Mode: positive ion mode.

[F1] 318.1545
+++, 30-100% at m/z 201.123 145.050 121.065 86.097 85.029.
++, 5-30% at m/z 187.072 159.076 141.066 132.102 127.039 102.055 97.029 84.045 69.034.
Ion formula C14H24NO7+; adduct and structure open. Confidence 1.00. Collision energy 27.5.
Peak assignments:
  m/z 69.034 C4H5O+
  m/z 85.029 C4H5O2+
  m/z 97.029 C5H5O2+
  m/z 121.065 C8H9O+
  m/z 127.039 C6H7O3+
  m/z 145.050 C6H9O4+

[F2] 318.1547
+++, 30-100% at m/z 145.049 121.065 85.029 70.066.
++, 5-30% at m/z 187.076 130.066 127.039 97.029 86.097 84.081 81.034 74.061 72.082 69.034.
Ion formula C14H24NO7+; adduct and structure open. Confidence 1.00. Collision energy 27.5.
Peak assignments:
  m/z 69.034 C4H5O+
  m/z 81.034 C5H5O+
  m/z 85.029 C4H5O2+
  m/z 97.029 C5H5O2+
  m/z 121.065 C8H9O+
  m/z 127.039 C6H7O3+
  m/z 145.049 C6H9O4+
  m/z 187.076 C12H11O2+

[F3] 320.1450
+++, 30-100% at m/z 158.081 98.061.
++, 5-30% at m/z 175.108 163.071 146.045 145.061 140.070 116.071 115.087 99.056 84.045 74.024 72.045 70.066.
Likely formula C12H21N3O7 ([M+H]+, ion C12H22N3O7+). Confidence 0.77. Collision energy 27.5.
Peak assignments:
  m/z 70.066 C4H8N+
  m/z 72.045 C3H6NO+
  m/z 74.024 C2H4NO2+
  m/z 84.045 C4H6NO+
  m/z 98.061 C5H8NO+
  m/z 99.056 C4H7N2O+
  m/z 115.087 C5H11N2O+
  m/z 116.071 C5H10NO2+
  m/z 140.070 C7H10NO2+
  m/z 145.061 C5H9N2O3+
  m/z 146.045 C5H8NO4+
  m/z 158.081 C7H12NO3+
  m/z 163.071 C5H11N2O4+
  m/z 175.108 C7H15N2O3+

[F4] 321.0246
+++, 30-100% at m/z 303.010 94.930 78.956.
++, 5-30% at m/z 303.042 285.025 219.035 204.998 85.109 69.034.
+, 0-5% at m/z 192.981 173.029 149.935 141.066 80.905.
No confident match or formula. Collision energy 27.5.

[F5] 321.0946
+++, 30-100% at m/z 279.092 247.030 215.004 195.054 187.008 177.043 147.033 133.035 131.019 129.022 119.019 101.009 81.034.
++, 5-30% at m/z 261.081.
Unknown. Collision energy 27.5.

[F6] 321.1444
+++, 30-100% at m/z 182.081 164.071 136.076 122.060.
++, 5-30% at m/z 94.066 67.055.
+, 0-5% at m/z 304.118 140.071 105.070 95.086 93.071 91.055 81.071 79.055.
Ion formula C16H21N2O5+; adduct and structure open. Confidence 0.98. Collision energy 27.5.
Peak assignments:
  m/z 67.055 C5H7+
  m/z 91.055 C7H7+
  m/z 94.066 C6H8N+
  m/z 122.060 C7H8NO+
  m/z 136.076 C8H10NO+
  m/z 164.071 C9H10NO2+
  m/z 182.081 C9H12NO3+

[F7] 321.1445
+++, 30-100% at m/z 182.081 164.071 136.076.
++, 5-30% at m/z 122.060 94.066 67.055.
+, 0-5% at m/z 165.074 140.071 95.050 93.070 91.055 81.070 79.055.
Ion formula C16H21N2O5+; adduct and structure open. Confidence 0.98. Collision energy 27.5.
Peak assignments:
  m/z 67.055 C5H7+
  m/z 94.066 C6H8N+
  m/z 122.060 C7H8NO+
  m/z 136.076 C8H10NO+
  m/z 164.071 C9H10NO2+
  m/z 182.081 C9H12NO3+

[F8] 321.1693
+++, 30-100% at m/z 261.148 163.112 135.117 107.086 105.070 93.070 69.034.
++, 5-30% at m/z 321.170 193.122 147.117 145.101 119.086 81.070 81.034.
Ion formula C18H25O5+; adduct and structure open. Confidence 0.99. Collision energy 27.5.
Peak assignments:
  m/z 69.034 C4H5O+
  m/z 81.034 C5H5O+
  m/z 81.070 C6H9+
  m/z 93.070 C7H9+
  m/z 105.070 C8H9+
  m/z 107.086 C8H11+
  m/z 119.086 C9H11+
  m/z 135.117 C10H15+
  m/z 145.101 C11H13+
  m/z 147.117 C11H15+
  m/z 163.112 C11H15O+
  m/z 193.122 C12H17O2+
  m/z 261.148 C16H21O3+
  m/z 321.170 C18H25O5+ precursor

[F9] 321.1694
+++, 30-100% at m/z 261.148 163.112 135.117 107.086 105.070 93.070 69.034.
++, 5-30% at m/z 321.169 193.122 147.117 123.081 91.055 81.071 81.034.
Ion formula C18H25O5+; adduct and structure open. Confidence 0.99. Collision energy 27.5.
Peak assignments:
  m/z 69.034 C4H5O+
  m/z 81.034 C5H5O+
  m/z 81.071 C6H9+
  m/z 91.055 C7H7+
  m/z 93.070 C7H9+
  m/z 105.070 C8H9+
  m/z 107.086 C8H11+
  m/z 123.081 C8H11O+
  m/z 135.117 C10H15+
  m/z 147.117 C11H15+
  m/z 163.112 C11H15O+
  m/z 193.122 C12H17O2+
  m/z 261.148 C16H21O3+
  m/z 321.169 C18H25O5+ precursor

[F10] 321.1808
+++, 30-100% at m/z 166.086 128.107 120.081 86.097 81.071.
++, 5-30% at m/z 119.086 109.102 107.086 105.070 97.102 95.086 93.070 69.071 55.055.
Likely formula C17H24N2O4 ([M+H]+, ion C17H25N2O4+). Likely class: Carboxylic acids and derivatives. Confidence 0.99. Collision energy 27.5.
Structure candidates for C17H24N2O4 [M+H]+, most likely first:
  CCC(C)C(NC(C)=O)C(=O)NC(Cc1ccccc1)C(=O)O (in silico), p=11%
  CC(=O)NC(CC(C)C)C(=O)NC(Cc1ccccc1)C(=O)O, p=6%
  other, p=83%
Peak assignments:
  m/z 55.055 C4H7+
  m/z 69.071 C5H9+
  m/z 81.071 C6H9+
  m/z 86.097 C5H12N+
  m/z 93.070 C7H9+
  m/z 95.086 C7H11+
  m/z 97.102 C7H13+
  m/z 105.070 C8H9+
  m/z 107.086 C8H11+
  m/z 109.102 C8H13+
  m/z 119.086 C9H11+
  m/z 120.081 C8H10N+
  m/z 128.107 C7H14NO+
  m/z 166.086 C9H12NO2+

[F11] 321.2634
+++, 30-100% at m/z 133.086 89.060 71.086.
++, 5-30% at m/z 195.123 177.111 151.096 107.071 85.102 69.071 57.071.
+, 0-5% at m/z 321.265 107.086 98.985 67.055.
Likely formula C17H36O5 ([M+H]+, ion C17H37O5+). Likely class: Organooxygen compounds. Confidence 0.96. Collision energy 27.5.
Structure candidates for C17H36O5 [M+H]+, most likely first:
  2-[2-[2-(2-nonoxyethoxy)ethoxy]ethoxy]ethanol, CCCCCCCCCOCCOCCOCCOCCO, p=30%
  2-[2-[2-[2-(7-methyloctoxy)ethoxy]ethoxy]ethoxy]ethanol, CC(C)CCCCCCOCCOCCOCCOCCO, p=4%
  other, p=66%
Peak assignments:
  m/z 57.071 C4H9+
  m/z 67.055 C5H7+
  m/z 69.071 C5H9+
  m/z 71.086 C5H11+
  m/z 85.102 C6H13+
  m/z 107.071 C4H11O3+
  m/z 107.086 C8H11+
  m/z 151.096 C6H15O4+
  m/z 195.123 C8H19O5+
  m/z 321.265 C17H37O5+ precursor

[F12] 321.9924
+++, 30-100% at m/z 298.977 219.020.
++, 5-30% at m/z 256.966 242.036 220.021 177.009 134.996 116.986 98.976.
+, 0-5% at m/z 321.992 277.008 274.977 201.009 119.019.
No confident match or formula. Collision energy 27.5.

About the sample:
Source given for the study: Hemerocallis fulva
Mass spectrometer: Q Exactive
Title: Reference metabolome of Hemerocallis fulva, several tissues, redundant spectra removed
